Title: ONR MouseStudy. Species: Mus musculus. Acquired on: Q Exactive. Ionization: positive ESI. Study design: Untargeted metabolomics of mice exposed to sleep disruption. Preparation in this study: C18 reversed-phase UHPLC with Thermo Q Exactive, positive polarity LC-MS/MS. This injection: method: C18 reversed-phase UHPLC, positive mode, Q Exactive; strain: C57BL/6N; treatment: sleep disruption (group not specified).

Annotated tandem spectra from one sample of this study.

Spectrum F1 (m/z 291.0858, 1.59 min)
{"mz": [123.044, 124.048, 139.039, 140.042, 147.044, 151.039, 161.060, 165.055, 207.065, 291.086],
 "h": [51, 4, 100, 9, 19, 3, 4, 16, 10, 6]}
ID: Neutral formula C15H14O6 ([M+H]+); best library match epicatechin, SMILES c1c(C2Oc3cc(O)cc(O)c3CC2O)ccc(O)c1O. The isomer 3`,4,4`,5,7-Pentahydroxyflavan (Oc1cc(O)c2c(c1)OC(c1ccc(O)c(O)c1)CC2O) fits about as well. Compound class: Phenylpropanoids and polyketides > Flavonoids.
Fragment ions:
123.044 C7H7O2+
139.039 C7H7O3+
147.044 C9H7O2+
151.039 C8H7O3+
161.060 C10H9O2+
165.055 C9H9O3+
207.065 C11H11O4+ loss of C4H4O2
291.086 precursor

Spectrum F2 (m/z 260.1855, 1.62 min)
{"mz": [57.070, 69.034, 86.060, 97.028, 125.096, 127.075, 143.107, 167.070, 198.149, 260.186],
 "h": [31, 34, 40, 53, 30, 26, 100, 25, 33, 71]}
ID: Ion formula C13H26NO4+; adduct and structure open. (p = 0.95).
Fragment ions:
57.070 C4H9+
69.034 C4H5O+
86.060 C4H8NO+
97.028 C5H5O2+
125.096 C8H13O+
127.075 C7H11O2+
143.107 C8H15O2+
198.149 C11H20NO2+ loss of C2H6O2
260.186 precursor

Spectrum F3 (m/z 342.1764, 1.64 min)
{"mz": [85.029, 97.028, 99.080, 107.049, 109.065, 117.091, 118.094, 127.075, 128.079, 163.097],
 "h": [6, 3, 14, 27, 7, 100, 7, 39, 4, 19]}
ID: C13H28NO9+; most likely C13H24O9 as [M+NH4]+. No structure assigned. Class: Fatty Acyls. (p = 0.96).
Fragment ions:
85.029 C4H5O2+
99.080 C6H11O+
107.049 C7H7O+
109.065 C7H9O+
117.091 C6H13O2+
127.075 C7H11O2+
163.097 C7H15O4+

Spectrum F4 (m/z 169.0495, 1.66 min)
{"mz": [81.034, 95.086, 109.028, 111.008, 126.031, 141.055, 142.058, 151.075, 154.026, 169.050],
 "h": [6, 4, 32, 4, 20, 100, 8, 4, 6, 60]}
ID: Ion formula C8H9O4+; adduct and structure open. (p = 1.00).
Fragment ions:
81.034 C5H5O+ loss of C3H4O3
109.028 C6H5O2+ loss of C2H4O2
126.031 C6H6O3+•
141.055 C7H9O3+ loss of CO
169.050 precursor

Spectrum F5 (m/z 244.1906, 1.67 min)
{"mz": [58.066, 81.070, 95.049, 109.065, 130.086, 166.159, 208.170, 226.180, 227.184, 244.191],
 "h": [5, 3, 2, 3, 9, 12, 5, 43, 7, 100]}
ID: C13H26NO3+; most likely C13H25NO3 as [M+H]+. No structure assigned. (p = 0.85).
Fragment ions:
58.066 C3H8N+
81.070 C6H9+
95.049 C6H7O+
109.065 C7H9O+
130.086 C6H12NO2+
166.159 C11H20N+ loss of C2H6O3
208.170 C13H22NO+ loss of 2 H2O
226.180 C13H24NO2+ loss of H2O
244.191 precursor

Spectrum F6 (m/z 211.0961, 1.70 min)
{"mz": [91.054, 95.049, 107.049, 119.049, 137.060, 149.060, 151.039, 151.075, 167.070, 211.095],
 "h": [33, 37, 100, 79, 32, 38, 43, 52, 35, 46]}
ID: Ion formula C11H15O4+; adduct and structure open. (p = 1.00).
Fragment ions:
91.054 C7H7+
95.049 C6H7O+
107.049 C7H7O+
119.049 C8H7O+ loss of C3H8O3
137.060 C8H9O2+ loss of C3H6O2
149.060 C9H9O2+ loss of C2H6O2
151.039 C8H7O3+ loss of C3H8O
151.075 C9H11O2+ loss of C2H4O2
167.070 C9H11O3+ loss of C2H4O
211.095 precursor

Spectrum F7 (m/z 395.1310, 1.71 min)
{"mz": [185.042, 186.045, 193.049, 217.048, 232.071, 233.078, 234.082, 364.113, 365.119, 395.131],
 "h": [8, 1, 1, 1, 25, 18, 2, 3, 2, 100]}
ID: C17H24O9, seen as [M+Na]+. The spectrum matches Syringin, COc1cc(C=CCO)cc(OC)c1OC1OC(CO)C(O)C(O)C1O (MSI level 2). No standard was run, so an isomer is possible. Compound class: Organooxygen compounds.
Fragment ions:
185.042 C6H10NaO5+
217.048 C10H10NaO4+
232.071 C11H13NaO4+•
233.078 C11H14NaO4+
364.113 C16H21NaO8+•
395.131 precursor

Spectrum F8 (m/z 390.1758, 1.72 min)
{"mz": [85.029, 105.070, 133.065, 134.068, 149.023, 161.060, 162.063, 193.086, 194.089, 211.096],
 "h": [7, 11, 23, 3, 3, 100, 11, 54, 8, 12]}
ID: Syringin, C17H24O9, [M+NH4]+, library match (level 2). SMILES C(O)C1OC(Oc2c(OC)cc(C=CCO)cc2OC)C(O)C(O)C1O Regioisomers cannot be ruled out by MS2. Class: Organic oxygen compounds / Organooxygen compounds.
Fragment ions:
85.029 C4H5O2+
105.070 C8H9+
133.065 C9H9O+
161.060 C10H9O2+
193.086 C11H13O3+
211.096 C11H15O4+

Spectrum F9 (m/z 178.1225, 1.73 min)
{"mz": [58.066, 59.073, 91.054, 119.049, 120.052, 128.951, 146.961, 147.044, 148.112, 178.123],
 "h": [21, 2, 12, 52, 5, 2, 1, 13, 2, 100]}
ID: Ion formula C11H16NO+; adduct and structure open. (p = 1.00).
Fragment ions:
58.066 C3H8N+
91.054 C7H7+ loss of C4H9NO
119.049 C8H7O+ loss of C3H9N
178.123 precursor
Candidates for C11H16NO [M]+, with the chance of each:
0.18 (3-formylphenyl)methyl-trimethylazanium, C[N+](C)(C)Cc1cccc(C=O)c1
0.18 (2-formylphenyl)methyl-trimethylazanium, C[N+](C)(C)Cc1ccccc1C=O
0.16 trimethyl(phenacyl)azanium, C[N+](C)(C)CC(=O)c1ccccc1
0.04 (4-formylphenyl)methyl-trimethylazanium, C[N+](C)(C)Cc1ccc(C=O)cc1
0.44 other

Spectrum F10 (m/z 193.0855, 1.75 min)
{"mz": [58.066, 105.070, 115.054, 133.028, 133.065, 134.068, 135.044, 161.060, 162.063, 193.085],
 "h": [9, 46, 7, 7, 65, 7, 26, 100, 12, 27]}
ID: Ion formula C11H13O3+; adduct and structure open. (p = 1.00).
Fragment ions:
105.070 C8H9+ loss of C3H4O3
115.054 C9H7+ loss of C2H6O3
133.028 C8H5O2+ loss of C3H8O
133.065 C9H9O+ loss of C2H4O2
135.044 C8H7O2+ loss of C3H6O
161.060 C10H9O2+ loss of CH4O
193.085 precursor

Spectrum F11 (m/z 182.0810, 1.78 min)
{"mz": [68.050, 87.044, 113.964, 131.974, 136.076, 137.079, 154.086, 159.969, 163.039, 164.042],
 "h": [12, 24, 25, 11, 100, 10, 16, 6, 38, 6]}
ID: Ion formula C9H12NO3+; adduct and structure open. (p = 1.00).
Fragment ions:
68.050 C4H6N+
87.044 C4H7O2+ loss of C5H5NO
136.076 C8H10NO+ loss of CH2O2
154.086 C8H12NO2+ loss of CO

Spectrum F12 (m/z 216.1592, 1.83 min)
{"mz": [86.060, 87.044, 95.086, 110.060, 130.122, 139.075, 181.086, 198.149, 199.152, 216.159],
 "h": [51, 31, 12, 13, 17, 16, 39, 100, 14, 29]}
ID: C11H22NO3+; most likely C11H21NO3 as [M+H]+. No structure assigned. (p = 0.93).
Fragment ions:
86.060 C4H8NO+
87.044 C4H7O2+
95.086 C7H11+
110.060 C6H8NO+
130.122 C7H16NO+ loss of C4H6O2
139.075 C8H11O2+ loss of C3H11NO
198.149 C11H20NO2+ loss of H2O
216.159 precursor

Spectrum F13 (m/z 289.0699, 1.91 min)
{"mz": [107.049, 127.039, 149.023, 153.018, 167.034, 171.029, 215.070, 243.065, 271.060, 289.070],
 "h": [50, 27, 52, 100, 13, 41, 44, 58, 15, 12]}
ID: [M+H]+, C15H12O6, O=C1c2c(O)cc(O)cc2OC(c2ccc(O)cc2)C1O, Dihydrokaempferol [level 2]. Compound class: Phenylpropanoids and polyketides / Flavonoids.
Fragment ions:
107.049 C7H7O+
127.039 C6H7O3+
149.023 C8H5O3+
153.018 C7H5O4+
167.034 C8H7O4+
215.070 C13H11O3+ loss of C2H2O3
243.065 C14H11O4+ loss of CH2O2
271.060 C15H11O5+ loss of H2O
289.070 precursor

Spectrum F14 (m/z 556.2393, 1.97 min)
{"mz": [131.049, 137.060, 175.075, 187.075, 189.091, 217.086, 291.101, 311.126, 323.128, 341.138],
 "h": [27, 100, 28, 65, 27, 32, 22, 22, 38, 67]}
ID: [M+NH4]+ of C26H34O12: COc1cc(C(O)C2COC(c3ccc(OC4OC(CO)C(O)C(O)C4O)c(OC)c3)C2CO)ccc1O, or an isomer much like it. Class: Lignan glycosides. (p = 0.92).
Fragment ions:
131.049 C9H7O+
137.060 C8H9O2+
175.075 C11H11O2+
187.075 C12H11O2+
189.091 C12H13O2+
217.086 C13H13O3+
291.101 C19H15O3+
Candidates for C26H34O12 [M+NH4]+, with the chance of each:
0.08 olivil 4-O-glucopyranoside, COc1cc(CC2(O)COC(c3ccc(OC4OC(CO)C(O)C(O)C4O)c(OC)c3)C2CO)ccc1O
0.08 COc1cc(C(O)C2COC(c3ccc(OC4OC(CO)C(O)C(O)C4O)c(OC)c3)C2CO)ccc1O
0.06 Olivil 4'-O-glucoside, COc1cc(C2OCC(O)(Cc3ccc(OC4OC(CO)C(O)C(O)C4O)c(OC)c3)C2CO)ccc1O
0.05 COc1cc2c(cc1O)CC(O)(CO)C(CO)C2c1ccc(OC2OC(CO)C(O)C(O)C2O)c(OC)c1
0.04 Tanegoside (Not validated), COc1cc(C2OCC(C(OC3OC(CO)C(O)C(O)C3O)c3ccc(O)c(OC)c3)C2CO)ccc1O
0.69 other

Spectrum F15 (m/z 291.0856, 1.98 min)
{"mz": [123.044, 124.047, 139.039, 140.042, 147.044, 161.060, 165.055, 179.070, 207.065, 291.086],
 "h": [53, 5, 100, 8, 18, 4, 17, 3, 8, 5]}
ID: epicatechin, C15H14O6, [M+H]+, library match (level 2). SMILES Oc1cc(O)c2c(c1)OC(c1ccc(O)c(O)c1)C(O)C2 The isomer 3`,4,4`,5,7-Pentahydroxyflavan (Oc1cc(O)c2c(c1)OC(c1ccc(O)c(O)c1)CC2O) fits about as well. Compound class: Flavonoids.
Fragment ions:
123.044 C7H7O2+
139.039 C7H7O3+
147.044 C9H7O2+
161.060 C10H9O2+
165.055 C9H9O3+
179.070 C10H11O3+
207.065 C11H11O4+ loss of C4H4O2
291.086 precursor

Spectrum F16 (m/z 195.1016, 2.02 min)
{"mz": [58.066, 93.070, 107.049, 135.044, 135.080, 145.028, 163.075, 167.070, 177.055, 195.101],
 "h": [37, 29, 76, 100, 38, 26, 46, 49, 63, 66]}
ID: Ion formula C11H15O3+; adduct and structure open. (p = 1.00).
Fragment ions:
93.070 C7H9+
107.049 C7H7O+ loss of C4H8O2
135.044 C8H7O2+ loss of C3H8O
135.080 C9H11O+ loss of C2H4O2
163.075 C10H11O2+ loss of CH4O
167.070 C9H11O3+ loss of C2H4
195.101 precursor

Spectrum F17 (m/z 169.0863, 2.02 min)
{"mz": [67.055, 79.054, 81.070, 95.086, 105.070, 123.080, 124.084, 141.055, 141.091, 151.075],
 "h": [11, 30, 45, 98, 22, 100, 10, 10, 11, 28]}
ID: Ion formula C9H13O3+; adduct and structure open. (p = 1.00).
Fragment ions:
67.055 C5H7+
79.054 C6H7+ loss of C3H6O3
81.070 C6H9+ loss of C3H4O3
95.086 C7H11+ loss of C2H2O3
105.070 C8H9+ loss of CH2O2 + H2O
123.080 C8H11O+ loss of CH2O2
141.055 C7H9O3+ loss of C2H4
141.091 C8H13O2+ loss of CO
151.075 C9H11O2+ loss of H2O

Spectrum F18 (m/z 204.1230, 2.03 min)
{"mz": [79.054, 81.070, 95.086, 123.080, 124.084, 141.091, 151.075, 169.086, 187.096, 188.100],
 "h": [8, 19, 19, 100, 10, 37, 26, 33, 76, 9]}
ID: Ion formula C9H18NO4+; adduct and structure open. (p = 1.00).
Fragment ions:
79.054 C6H7+
81.070 C6H9+
95.086 C7H11+
123.080 C8H11O+ loss of CH7NO3
141.091 C8H13O2+ loss of CH5NO2
151.075 C9H11O2+ loss of 2 H2O + NH3
169.086 C9H13O3+ loss of H2O + NH3
187.096 C9H15O4+ loss of NH3

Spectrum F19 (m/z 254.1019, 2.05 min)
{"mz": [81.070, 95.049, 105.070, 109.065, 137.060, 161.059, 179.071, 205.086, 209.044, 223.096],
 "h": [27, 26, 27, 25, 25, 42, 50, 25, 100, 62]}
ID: Ion formula C12H16NO5+; adduct and structure open. (p = 0.90).
Fragment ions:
81.070 C6H9+
95.049 C6H7O+
105.070 C8H9+
109.065 C7H9O+
137.060 C8H9O2+
161.059 C10H9O2+ loss of C2H7NO3
179.071 C10H11O3+ loss of C2H5NO2
209.044 C10H9O5+ loss of C2H7N

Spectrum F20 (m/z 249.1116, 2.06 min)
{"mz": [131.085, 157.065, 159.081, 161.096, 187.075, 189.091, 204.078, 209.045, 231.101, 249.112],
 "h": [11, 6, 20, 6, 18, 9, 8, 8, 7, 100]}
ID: Ion formula C14H17O4+; adduct and structure open. (p = 1.00).
Fragment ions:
131.085 C10H11+
157.065 C11H9O+ loss of C3H8O3
159.081 C11H11O+ loss of C3H6O3
161.096 C11H13O+ loss of C3H4O3
187.075 C12H11O2+ loss of C2H6O2
189.091 C12H13O2+ loss of C2H4O2
204.078 C12H12O3+•
231.101 C14H15O3+ loss of H2O
249.112 precursor

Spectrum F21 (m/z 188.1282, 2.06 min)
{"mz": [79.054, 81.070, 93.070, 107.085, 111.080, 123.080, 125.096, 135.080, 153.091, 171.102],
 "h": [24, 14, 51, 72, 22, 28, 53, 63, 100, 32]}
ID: C9H18NO3+; most likely C9H14O3 as [M+NH4]+. No structure assigned. (p = 0.88).
Fragment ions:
79.054 C6H7+
81.070 C6H9+
93.070 C7H9+ loss of C2H9NO3
107.085 C8H11+ loss of CH7NO3
111.080 C7H11O+ loss of C2H7NO2
123.080 C8H11O+ loss of CH7NO2
125.096 C8H13O+ loss of CH5NO2
135.080 C9H11O+ loss of 2 H2O + NH3
153.091 C9H13O2+ loss of H2O + NH3
171.102 C9H15O3+ loss of NH3

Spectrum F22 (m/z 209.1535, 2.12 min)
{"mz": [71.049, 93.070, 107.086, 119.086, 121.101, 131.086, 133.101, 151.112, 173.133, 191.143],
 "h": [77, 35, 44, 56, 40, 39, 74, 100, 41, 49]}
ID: Ion formula C13H21O2+; adduct and structure open. (p = 1.00).
Fragment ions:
71.049 C4H7O+
93.070 C7H9+
107.086 C8H11+
119.086 C9H11+ loss of C4H10O2
121.101 C9H13+ loss of C4H8O2
131.086 C10H11+ loss of C3H10O2
133.101 C10H13+ loss of C3H8O2
151.112 C10H15O+ loss of C3H6O
173.133 C13H17+ loss of 2 H2O
191.143 C13H19O+ loss of H2O

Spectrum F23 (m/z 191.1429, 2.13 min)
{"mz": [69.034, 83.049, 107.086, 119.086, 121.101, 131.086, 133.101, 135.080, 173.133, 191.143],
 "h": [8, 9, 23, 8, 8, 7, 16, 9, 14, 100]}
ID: Ion formula C13H19O+; adduct and structure open. Class: Organooxygen compounds. (p = 1.00) Possibly an in-source product of F22.
Fragment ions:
69.034 C4H5O+
83.049 C5H7O+
107.086 C8H11+ loss of C5H8O
119.086 C9H11+ loss of C4H8O
121.101 C9H13+ loss of C4H6O
131.086 C10H11+ loss of C3H8O
133.101 C10H13+ loss of C3H6O
135.080 C9H11O+ loss of C4H8
173.133 C13H17+ loss of H2O
191.143 precursor

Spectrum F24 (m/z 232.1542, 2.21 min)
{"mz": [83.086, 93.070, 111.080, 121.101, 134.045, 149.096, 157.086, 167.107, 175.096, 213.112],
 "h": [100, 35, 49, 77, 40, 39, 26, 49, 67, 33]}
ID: Ion formula C11H22NO4+; adduct and structure open. (p = 0.99).
Fragment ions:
83.086 C6H11+
93.070 C7H9+
111.080 C7H11O+
121.101 C9H13+
149.096 C10H13O+ loss of CH9NO3
157.086 C8H13O3+ loss of C3H9NO
167.107 C10H15O2+ loss of CH7NO2
175.096 C8H15O4+ loss of C3H7N

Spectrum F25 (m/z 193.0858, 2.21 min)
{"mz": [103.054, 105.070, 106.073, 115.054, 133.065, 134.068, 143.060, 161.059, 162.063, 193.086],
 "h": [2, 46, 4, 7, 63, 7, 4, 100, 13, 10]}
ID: Ion formula C11H13O3+; adduct and structure open. Class: Phenols. (p = 1.00).
Fragment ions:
105.070 C8H9+ loss of C3H4O3
115.054 C9H7+ loss of C2H6O3
133.065 C9H9O+ loss of C2H4O2
161.059 C10H9O2+ loss of CH4O
193.086 precursor

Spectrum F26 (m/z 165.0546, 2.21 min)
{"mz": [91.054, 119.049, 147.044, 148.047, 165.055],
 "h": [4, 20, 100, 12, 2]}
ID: Ion formula C9H9O3+; adduct and structure open. Class: Cinnamic acids and derivatives. (p = 1.00).
Fragment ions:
119.049 C8H7O+ loss of CH2O2
147.044 C9H7O2+ loss of H2O
165.055 precursor

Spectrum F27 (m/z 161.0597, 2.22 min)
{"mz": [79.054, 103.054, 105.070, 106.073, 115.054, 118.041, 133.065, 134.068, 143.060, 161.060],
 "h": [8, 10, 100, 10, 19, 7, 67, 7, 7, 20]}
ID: Ion formula C10H9O2+; adduct and structure open. (p = 1.00).
Fragment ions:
79.054 C6H7+ loss of C4H2O2
103.054 C8H7+ loss of C2H2O2
105.070 C8H9+ loss of C2O2
115.054 C9H7+ loss of CH2O2
133.065 C9H9O+ loss of CO
161.060 precursor

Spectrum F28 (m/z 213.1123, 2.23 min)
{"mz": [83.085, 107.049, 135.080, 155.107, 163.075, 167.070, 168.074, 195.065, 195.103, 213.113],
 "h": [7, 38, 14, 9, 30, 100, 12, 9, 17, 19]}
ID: C11H17O4+; most likely C11H16O4 as [M+H]+. No structure assigned. Class: Phenols. (p = 0.95).
Fragment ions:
83.085 C6H11+
107.049 C7H7O+
135.080 C9H11O+ loss of C2H6O3
155.107 C9H15O2+ loss of C2H2O2
163.075 C10H11O2+ loss of CH6O2
167.070 C9H11O3+ loss of C2H6O
213.113 precursor
Candidates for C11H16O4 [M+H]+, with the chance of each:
0.38 4-(3-hydroxypropyl)-2,6-dimethoxyphenol, COc1cc(CCCO)cc(OC)c1O
0.62 other

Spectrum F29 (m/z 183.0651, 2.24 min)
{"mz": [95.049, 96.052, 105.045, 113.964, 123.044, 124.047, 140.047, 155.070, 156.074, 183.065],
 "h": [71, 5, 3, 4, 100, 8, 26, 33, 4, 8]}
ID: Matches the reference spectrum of Syringaldehyde. Formula C9H10O4, ion [M+H]+, structure COc1cc(C=O)cc(OC)c1O. Class: Benzenoids > Phenols.
Fragment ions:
95.049 C6H7O+ loss of C3H4O3
123.044 C7H7O2+ loss of C2H4O2
140.047 C7H8O3+•
155.070 C8H11O3+ loss of CO
183.065 precursor

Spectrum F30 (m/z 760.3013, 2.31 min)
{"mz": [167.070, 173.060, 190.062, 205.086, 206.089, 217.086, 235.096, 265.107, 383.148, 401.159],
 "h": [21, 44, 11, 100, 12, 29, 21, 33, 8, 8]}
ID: [M+NH4]+ of Eleutheroside E (C34H46O18); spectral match. COc1cc(C2OCC3C(c4cc(OC)c(OC5OC(CO)C(O)C(O)C5O)c(OC)c4)OCC23)cc(OC)c1OC1OC(CO)C(O)C(O)C1O No standard was run, so an isomer is possible. Belongs to Lignans, neolignans and related compounds / Lignan glycosides.
Fragment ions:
167.070 C9H11O3+
173.060 C11H9O2+
190.062 C11H10O3+•
205.086 C12H13O3+
217.086 C13H13O3+
235.096 C13H15O4+
265.107 C14H17O5+
383.148 C22H23O6+
401.159 C22H25O7+

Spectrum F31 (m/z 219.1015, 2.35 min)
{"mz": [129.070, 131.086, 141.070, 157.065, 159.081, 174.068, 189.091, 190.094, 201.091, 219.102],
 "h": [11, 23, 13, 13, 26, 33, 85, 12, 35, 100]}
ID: Ion formula C13H15O3+; adduct and structure open. (p = 1.00).
Fragment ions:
129.070 C10H9+ loss of C3H6O3
131.086 C10H11+ loss of C3H4O3
141.070 C11H9+ loss of C2H6O3
157.065 C11H9O+ loss of C2H6O2
159.081 C11H11O+ loss of C2H4O2
174.068 C11H10O2+•
189.091 C12H13O2+ loss of CH2O
201.091 C13H13O2+ loss of H2O
219.102 precursor

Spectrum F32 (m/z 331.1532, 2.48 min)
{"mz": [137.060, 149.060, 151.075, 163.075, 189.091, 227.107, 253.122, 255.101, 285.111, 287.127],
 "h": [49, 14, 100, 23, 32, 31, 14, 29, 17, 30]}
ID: Ion formula C19H23O5+; adduct and structure open. (p = 1.00).
Fragment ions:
137.060 C8H9O2+
149.060 C9H9O2+
151.075 C9H11O2+
163.075 C10H11O2+
189.091 C12H13O2+
227.107 C15H15O2+
253.122 C17H17O2+ loss of C2H6O3
255.101 C16H15O3+ loss of C3H8O2
285.111 C17H17O4+ loss of C2H6O
287.127 C17H19O4+ loss of C2H4O

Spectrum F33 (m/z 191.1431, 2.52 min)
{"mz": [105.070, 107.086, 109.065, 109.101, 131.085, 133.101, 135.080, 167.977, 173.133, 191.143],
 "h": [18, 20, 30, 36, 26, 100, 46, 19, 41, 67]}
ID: Ion formula C13H19O+; adduct and structure open. (p = 1.00).
Fragment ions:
105.070 C8H9+ loss of C5H10O
107.086 C8H11+ loss of C5H8O
109.065 C7H9O+ loss of C6H10
109.101 C8H13+ loss of C5H6O
131.085 C10H11+ loss of C3H8O
133.101 C10H13+ loss of C3H6O
135.080 C9H11O+ loss of C4H8
173.133 C13H17+ loss of H2O
191.143 precursor

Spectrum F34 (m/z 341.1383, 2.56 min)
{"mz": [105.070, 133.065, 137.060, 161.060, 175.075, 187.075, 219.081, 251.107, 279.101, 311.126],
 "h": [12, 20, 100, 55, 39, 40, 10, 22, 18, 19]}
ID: Ion formula C20H21O5+; adduct and structure open. (p = 1.00).
Fragment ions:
105.070 C8H9+
133.065 C9H9O+
137.060 C8H9O2+
161.060 C10H9O2+
175.075 C11H11O2+
187.075 C12H11O2+
219.081 C16H11O+
251.107 C17H15O2+ loss of C3H6O3
279.101 C18H15O3+ loss of C2H6O2
311.126 C19H19O4+ loss of CH2O

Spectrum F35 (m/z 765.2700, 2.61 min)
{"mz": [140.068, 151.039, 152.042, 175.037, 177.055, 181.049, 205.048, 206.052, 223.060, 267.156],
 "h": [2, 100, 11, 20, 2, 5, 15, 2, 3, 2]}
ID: Unknown.

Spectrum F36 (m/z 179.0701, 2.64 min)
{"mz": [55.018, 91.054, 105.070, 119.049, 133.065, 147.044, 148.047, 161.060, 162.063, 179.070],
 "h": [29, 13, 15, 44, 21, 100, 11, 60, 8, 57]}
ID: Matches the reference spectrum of Coniferyl aldehyde. Formula C10H10O3, ion [M+H]+, structure COc1cc(C=CC=O)ccc1O. Compound class: Benzenoids > Phenols.
Fragment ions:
55.018 C3H3O+
91.054 C7H7+ benzyl/tropylium
105.070 C8H9+ loss of C2H2O3
119.049 C8H7O+ loss of C2H4O2
133.065 C9H9O+ loss of CH2O2
147.044 C9H7O2+ coumaroyl acylium
161.060 C10H9O2+ loss of H2O
179.070 precursor

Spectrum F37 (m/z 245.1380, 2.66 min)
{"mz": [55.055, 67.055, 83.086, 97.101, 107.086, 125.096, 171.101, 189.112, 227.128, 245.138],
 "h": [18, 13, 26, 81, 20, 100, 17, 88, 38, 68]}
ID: Ion formula C12H21O5+; adduct and structure open. (p = 1.00).
Fragment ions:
55.055 C4H7+
67.055 C5H7+
83.086 C6H11+
97.101 C7H13+
107.086 C8H11+
125.096 C8H13O+
171.101 C9H15O3+ loss of C3H6O2
189.112 C9H17O4+ loss of C3H4O
227.128 C12H19O4+ loss of H2O
245.138 precursor

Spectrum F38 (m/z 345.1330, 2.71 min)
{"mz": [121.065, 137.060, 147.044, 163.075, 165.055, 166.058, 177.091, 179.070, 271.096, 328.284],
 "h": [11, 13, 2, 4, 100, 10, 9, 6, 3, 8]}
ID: Ion formula C19H21O6+; adduct and structure open. (p = 1.00).
Fragment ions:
121.065 C8H9O+
137.060 C8H9O2+
165.055 C9H9O3+
177.091 C11H13O2+
179.070 C10H11O3+
